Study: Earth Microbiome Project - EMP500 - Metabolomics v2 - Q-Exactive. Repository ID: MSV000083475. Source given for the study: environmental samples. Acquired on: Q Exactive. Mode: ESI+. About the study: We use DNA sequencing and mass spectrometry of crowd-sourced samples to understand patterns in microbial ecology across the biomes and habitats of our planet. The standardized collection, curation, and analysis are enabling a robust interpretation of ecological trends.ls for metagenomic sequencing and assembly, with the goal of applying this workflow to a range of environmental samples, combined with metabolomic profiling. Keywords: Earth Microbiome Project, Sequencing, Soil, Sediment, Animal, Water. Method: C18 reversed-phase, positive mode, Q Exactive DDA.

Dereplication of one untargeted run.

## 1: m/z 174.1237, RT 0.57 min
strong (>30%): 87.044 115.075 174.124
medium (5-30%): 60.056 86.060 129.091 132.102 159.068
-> Likely formula C7H15N3O2 ([M+H]+, ion C7H16N3O2+). Likely class: Carboxylic acids and derivatives.
Annotated peaks: 174.124 C7H16N3O2+ (precursor); 132.102 C6H14NO2+ (CH2N2 lost); 115.075 C6H11O2+ (CH5N3 lost); 87.044 C4H7O2+ (C3H9N3 lost); 86.060 C4H8NO+ (C3H8N2O lost)
Ranked candidates for C7H15N3O2 [M+H]+: ethyl 4-(diaminomethylideneamino)butanoate, CCOC(=O)CCCNC(=N)N (in silico) (17%); something else (83%)

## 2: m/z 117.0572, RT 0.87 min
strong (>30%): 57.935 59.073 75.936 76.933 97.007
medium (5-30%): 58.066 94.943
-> Unknown.

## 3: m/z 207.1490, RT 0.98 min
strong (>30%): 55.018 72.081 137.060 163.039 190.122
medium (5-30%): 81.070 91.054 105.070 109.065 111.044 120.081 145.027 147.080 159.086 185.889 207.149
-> Likely formula C12H18N2O ([M+H]+, ion C12H19N2O+). Likely class: Benzene and substituted derivatives.
Annotated peaks: 207.149 C12H19N2O+ (precursor); 190.122 C12H16NO+ (NH3 lost); 147.080 C10H11O+ (C2H8N2 lost); 120.081 C8H10N+ (C4H9NO lost); 109.065 C7H9O+ (C5H10N2 lost); 105.070 C8H9+; 91.054 C7H7+; 81.070 C6H9+; 72.081 C4H10N+; 55.018 C3H3O+
Ranked candidates for C12H18N2O [M+H]+: N-(4-aminobutyl)-2-phenylacetamide, NCCCCNC(=O)Cc1ccccc1 (in silico) (20%); N-(4-aminobutyl)-4-methylbenzamide, Cc1ccc(C(=O)NCCCCN)cc1 (in silico) (3%); something else (77%)

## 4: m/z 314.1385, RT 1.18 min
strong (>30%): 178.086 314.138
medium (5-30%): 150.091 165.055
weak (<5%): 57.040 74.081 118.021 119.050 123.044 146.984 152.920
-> The ion is C18H20NO4+.
Annotated peaks: 314.138 C18H20NO4+ (precursor); 178.086 C10H12NO2+; 165.055 C9H9O3+; 150.091 C9H12NO+; 123.044 C7H7O2+

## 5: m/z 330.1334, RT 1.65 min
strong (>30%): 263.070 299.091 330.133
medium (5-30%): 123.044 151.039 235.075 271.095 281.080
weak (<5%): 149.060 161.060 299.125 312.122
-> The ion is C18H20NO5+.
Annotated peaks: 330.133 C18H20NO5+ (precursor); 312.122 C18H18NO4+ (H2O lost); 299.091 C17H15O5+ (CH5N lost); 281.080 C17H13O4+ (CH7NO lost); 263.070 C17H11O3+ (CH9NO2 lost); 235.075 C16H11O2+ (C2H9NO3 lost); 161.060 C10H9O2+; 151.039 C8H7O3+; 149.060 C9H9O2+; 123.044 C7H7O2+

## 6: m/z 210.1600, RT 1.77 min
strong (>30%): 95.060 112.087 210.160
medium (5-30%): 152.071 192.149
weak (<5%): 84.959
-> Likely formula C11H19N3O ([M+H]+, ion C11H20N3O+). Likely class: Fatty Acyls.
Annotated peaks: 210.160 C11H20N3O+ (precursor); 192.149 C11H18N3+ (H2O lost); 112.087 C5H10N3+ (C6H10O lost); 95.060 C5H7N2+

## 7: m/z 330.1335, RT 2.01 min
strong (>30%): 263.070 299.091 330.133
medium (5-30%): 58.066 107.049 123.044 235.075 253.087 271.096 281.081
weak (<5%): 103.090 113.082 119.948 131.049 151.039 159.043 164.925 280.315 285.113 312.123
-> Likely formula C18H19NO5 ([M+H]+, ion C18H20NO5+).
Annotated peaks: 330.133 C18H20NO5+ (precursor); 312.123 C18H18NO4+ (H2O lost); 299.091 C17H15O5+ (CH5N lost); 285.113 C17H17O4+ (CH3NO lost); 281.081 C17H13O4+ (CH7NO lost); 271.096 C16H15O4+ (C2H5NO lost); 263.070 C17H11O3+ (CH9NO2 lost); 235.075 C16H11O2+ (C2H9NO3 lost); 159.043 C10H7O2+; 151.039 C8H7O3+; 131.049 C9H7O+; 123.044 C7H7O2+; 107.049 C7H7O+; 58.066 C3H8N+

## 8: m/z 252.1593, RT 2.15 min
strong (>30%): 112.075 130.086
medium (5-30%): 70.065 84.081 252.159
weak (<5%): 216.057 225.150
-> Likely formula C14H21NO3 ([M+H]+, ion C14H22NO3+).
Annotated peaks: 252.159 C14H22NO3+ (precursor); 130.086 C6H12NO2+; 112.075 C6H10NO+; 84.081 C5H10N+; 70.065 C4H8N+

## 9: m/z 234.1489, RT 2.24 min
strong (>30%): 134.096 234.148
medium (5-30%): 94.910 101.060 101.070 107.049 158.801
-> The ion is C14H20NO2+.
Annotated peaks: 234.148 C14H20NO2+ (precursor); 134.096 C9H12N+; 107.049 C7H7O+; 101.060 C5H9O2+

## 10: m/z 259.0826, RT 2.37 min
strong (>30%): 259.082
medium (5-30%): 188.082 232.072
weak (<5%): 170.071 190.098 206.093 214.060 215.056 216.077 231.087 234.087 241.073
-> Likely formula C12H10N4O3 ([M+H]+, ion C12H11N4O3+). Likely class: Pteridines and derivatives.
Annotated peaks: 259.082 C12H11N4O3+ (precursor); 241.073 C12H9N4O2+ (H2O lost); 232.072 C11H10N3O3+ (HCN lost); 231.087 C11H11N4O2+ (CO lost); 216.077 C11H10N3O2+ (HNCO lost); 215.056 C10H7N4O2+ (C2H4O lost); 214.060 C11H8N3O2+ (CH3NO lost); 188.082 C10H10N3O+ (C2HNO2 lost); 170.071 C10H8N3+ (C2H3NO3 lost)
Ranked candidates for C12H10N4O3 [M+H]+: 8-methoxy-7-methyl-1H-benzo[g]pteridine-2,4-dione, COc1cc2nc3[nH]c(=O)[nH]c(=O)c3nc2cc1C (10%); 11-hydroxylumichrome, Cc1cc2nc3[nH]c(=O)[nH]c(=O)c3nc2cc1CO (7%); something else (83%)

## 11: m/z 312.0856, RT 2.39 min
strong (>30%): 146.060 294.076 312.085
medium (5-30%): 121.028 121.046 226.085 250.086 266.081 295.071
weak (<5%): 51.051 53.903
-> The ion is C17H14NO5+.
Annotated peaks: 312.085 C17H14NO5+ (precursor); 294.076 C17H12NO4+ (H2O lost); 266.081 C16H12NO3+ (CH2O2 lost); 250.086 C16H12NO2+ (CH2O3 lost); 226.085 C14H12NO2+ (C3H2O3 lost); 146.060 C9H8NO+; 121.028 C7H5O2+

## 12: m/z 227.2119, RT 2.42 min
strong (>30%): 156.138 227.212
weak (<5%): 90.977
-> The ion is C13H27N2O+.
Annotated peaks: 227.212 C13H27N2O+ (precursor); 156.138 C9H18NO+ (C4H9N lost)
